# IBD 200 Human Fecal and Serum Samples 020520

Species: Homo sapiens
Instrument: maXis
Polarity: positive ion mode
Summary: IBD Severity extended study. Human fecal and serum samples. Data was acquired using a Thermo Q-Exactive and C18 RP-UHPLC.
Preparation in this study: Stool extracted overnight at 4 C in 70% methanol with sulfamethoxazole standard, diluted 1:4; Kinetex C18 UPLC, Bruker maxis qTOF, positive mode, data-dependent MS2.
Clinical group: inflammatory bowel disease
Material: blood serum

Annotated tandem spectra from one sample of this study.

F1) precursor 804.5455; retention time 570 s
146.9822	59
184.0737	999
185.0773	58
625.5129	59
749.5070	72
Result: Lipid PC 38:7 (C46H78NO8P, [M+H]+); chains and positions are not fixed.

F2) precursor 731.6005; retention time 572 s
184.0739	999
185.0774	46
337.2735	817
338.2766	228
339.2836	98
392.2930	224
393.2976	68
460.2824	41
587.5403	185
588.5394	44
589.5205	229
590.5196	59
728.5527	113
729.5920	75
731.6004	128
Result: Lipid: SM 36:1;O2 (C41H83N2O6P, [M+H]+).
Peak assignments: m/z 392.2930 C20H43NO4P+; m/z 588.5394 C38H70NO3+

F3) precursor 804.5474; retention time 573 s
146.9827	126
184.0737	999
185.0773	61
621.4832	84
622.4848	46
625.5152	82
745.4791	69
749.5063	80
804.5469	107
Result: Lipid PC 38:7 (C46H78NO8P, [M+H]+); chains and positions are not fixed.

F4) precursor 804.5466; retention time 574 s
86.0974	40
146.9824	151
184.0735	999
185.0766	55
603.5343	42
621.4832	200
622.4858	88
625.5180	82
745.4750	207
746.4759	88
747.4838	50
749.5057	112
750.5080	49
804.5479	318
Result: Lipid PC 38:7 (C46H78NO8P, [M+H]+); chains and positions are not fixed.
Peak assignments: m/z 86.0974 C5H12N+; m/z 749.5057 C42H72NO8P+•

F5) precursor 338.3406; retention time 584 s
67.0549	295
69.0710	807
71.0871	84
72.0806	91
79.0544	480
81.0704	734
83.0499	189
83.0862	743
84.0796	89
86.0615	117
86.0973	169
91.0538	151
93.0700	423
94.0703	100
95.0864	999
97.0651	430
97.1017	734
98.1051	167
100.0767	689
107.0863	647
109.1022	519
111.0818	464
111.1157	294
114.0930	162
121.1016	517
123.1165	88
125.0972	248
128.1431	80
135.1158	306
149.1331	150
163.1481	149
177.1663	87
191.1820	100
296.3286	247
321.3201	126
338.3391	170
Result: Tentative: FA 22:1 amide (C22H43NO, [M+H]+). Belongs to fatty acid amide.
Peak assignments: m/z 67.0549 C5H7+; m/z 69.0710 C5H9+; m/z 81.0704 C6H9+; m/z 83.0862 C6H11+; m/z 86.0615 C4H8NO+; m/z 93.0700 C7H9+; m/z 95.0864 C7H11+; m/z 97.0651 C6H9O+; m/z 97.1017 C7H13+; m/z 100.0767 C5H10NO+; m/z 107.0863 C8H11+; m/z 109.1022 C8H13+; m/z 111.0818 C7H11O+; m/z 121.1016 C9H13+; m/z 125.0972 C8H13O+; m/z 149.1331 C11H17+; m/z 163.1481 C12H19+

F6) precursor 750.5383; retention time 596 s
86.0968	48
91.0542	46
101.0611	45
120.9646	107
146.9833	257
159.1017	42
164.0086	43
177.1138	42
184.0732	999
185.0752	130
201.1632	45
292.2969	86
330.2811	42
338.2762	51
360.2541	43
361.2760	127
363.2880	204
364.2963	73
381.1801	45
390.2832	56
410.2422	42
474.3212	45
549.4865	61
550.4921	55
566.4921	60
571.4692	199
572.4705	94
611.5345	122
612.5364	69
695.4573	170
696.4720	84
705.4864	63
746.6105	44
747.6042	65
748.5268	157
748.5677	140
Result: The ion is C43H77NO7P+.
Peak assignments: m/z 86.0968 C5H12N+; m/z 91.0542 C7H7+; m/z 101.0611 C5H9O2+; m/z 159.1017 C8H15O3+; m/z 330.2811 C22H36NO+; m/z 360.2541 C22H34NO3+; m/z 361.2760 C23H37O3+; m/z 390.2832 C27H36NO+; m/z 566.4921 C31H69NO5P+; m/z 612.5364 C40H70NO3+; m/z 705.4864 C41H70O7P+ (loss of C2H7N)

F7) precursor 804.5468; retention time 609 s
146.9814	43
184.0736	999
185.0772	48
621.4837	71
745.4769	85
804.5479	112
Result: Lipid PC 38:7 (C46H78NO8P, [M+H]+); chains and positions are not fixed.

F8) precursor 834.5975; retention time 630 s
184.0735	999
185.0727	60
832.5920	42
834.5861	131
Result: Lipid: PC 40:6 (C48H84NO8P, [M+H]+). Only the total of carbons and double bonds is known.

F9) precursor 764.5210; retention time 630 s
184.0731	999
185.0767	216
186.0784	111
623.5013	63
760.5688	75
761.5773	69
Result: The ion is C43H75NO8P+. Likely class: Glycerophospholipids.

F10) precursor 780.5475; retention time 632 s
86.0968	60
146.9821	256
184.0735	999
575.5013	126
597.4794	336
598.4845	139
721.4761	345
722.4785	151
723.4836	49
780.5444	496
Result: The ion is C42H80NNaO8P+. Likely class: Glycerophospholipids.
Peak assignments: m/z 86.0968 C5H12N+; m/z 146.9821 C2H5NaO4P+; m/z 575.5013 C35H68NaO4+

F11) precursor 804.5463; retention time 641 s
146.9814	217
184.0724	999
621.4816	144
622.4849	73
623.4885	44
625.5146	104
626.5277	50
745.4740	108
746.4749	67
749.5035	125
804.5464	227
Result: The ion is C44H80NNaO8P+. Likely class: Glycerophospholipids.
Peak assignments: m/z 746.4749 C40H70NNaO8P+ (loss of C4H10); m/z 749.5035 C40H73NNaO8P+•; m/z 804.5464 C44H80NNaO8P+ (precursor)
